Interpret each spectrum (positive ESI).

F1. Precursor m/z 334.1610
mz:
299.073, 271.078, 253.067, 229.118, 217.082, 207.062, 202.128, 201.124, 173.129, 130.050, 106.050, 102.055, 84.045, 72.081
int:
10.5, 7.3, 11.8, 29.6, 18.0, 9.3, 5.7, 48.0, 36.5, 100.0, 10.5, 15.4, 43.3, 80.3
Ion C13H24N3O7+, likely [M+H]+ of C13H23N3O7; structure open. RT 0.6 min.
Fragment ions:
  72.081 = C4H10N+
  84.045 = C4H6NO+
  102.055 = C4H8NO2+
  106.050 = C3H8NO3+
  130.050 = C5H8NO3+
  173.129 = C8H17N2O2+
  201.124 = C9H17N2O3+
  207.062 = C6H11N2O6+
  217.082 = C8H13N2O5+
  229.118 = C10H17N2O4+

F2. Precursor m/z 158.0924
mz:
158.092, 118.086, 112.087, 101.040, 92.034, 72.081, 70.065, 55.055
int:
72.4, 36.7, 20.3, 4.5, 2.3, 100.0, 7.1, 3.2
Composition C6H12N3O2+; not identified further. RT 0.6 min.
Fragment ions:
  70.065 = C4H8N+ (loss of C2H4N2O2)
  72.081 = C4H10N+ (loss of C2H2N2O2)
  112.087 = C5H10N3+ (loss of CH2O2)
  118.086 = C5H12NO2+ (loss of CN2)
  158.092 = C6H12N3O2+ (precursor)

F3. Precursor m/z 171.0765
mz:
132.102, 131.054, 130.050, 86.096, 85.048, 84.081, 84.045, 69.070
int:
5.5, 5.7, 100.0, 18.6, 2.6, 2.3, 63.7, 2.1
Composition C7H11N2O3+; not identified further. Likely class: Carboxylic acids and derivatives. RT 0.7 min.
Fragment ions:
  84.045 = C4H6NO+ (loss of C3H5NO2)
  130.050 = C5H8NO3+ (loss of C2H3N)

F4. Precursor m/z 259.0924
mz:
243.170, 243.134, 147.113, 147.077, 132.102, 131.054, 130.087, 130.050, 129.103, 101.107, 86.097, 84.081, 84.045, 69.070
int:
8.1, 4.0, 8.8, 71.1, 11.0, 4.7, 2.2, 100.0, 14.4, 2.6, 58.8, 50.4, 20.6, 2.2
Composition C10H15N2O6+; not identified further. Likely class: Carboxylic acids and derivatives. RT 0.7 min.
Fragment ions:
  84.045 = C4H6NO+
  84.081 = C5H10N+
  86.097 = C5H12N+
  129.103 = C6H13N2O+
  130.050 = C5H8NO3+
  147.077 = C5H11N2O3+

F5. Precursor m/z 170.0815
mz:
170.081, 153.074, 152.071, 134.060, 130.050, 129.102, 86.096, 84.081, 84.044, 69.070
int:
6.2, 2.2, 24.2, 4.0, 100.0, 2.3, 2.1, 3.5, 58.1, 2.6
Ion C8H12NO3+, likely [M+H]+ of C8H11NO3; structure open. RT 0.7 min.
Structure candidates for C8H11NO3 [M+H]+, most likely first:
  0.35 pyridoxine, Cc1ncc(CO)c(CO)c1O
  0.65 other
Fragment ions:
  84.044 = C4H6NO+ (loss of C4H6O2)
  130.050 = C5H8NO3+ (loss of C3H4)
  134.060 = C8H8NO+ (loss of 2 H2O)
  152.071 = C8H10NO2+ (loss of H2O)
  170.081 = C8H12NO3+ (precursor)

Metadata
Organism or sample type: Staphylococcus aureus
Mass spectrometer: Q Exactive
Preparation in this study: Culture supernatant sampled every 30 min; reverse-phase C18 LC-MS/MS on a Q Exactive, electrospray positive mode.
Sample: material: culture supernatant; medium: RPMI + 10% LB; time: 30 min; strain: USA300; method: C18 reverse phase, positive ESI, Q Exactive
Dataset: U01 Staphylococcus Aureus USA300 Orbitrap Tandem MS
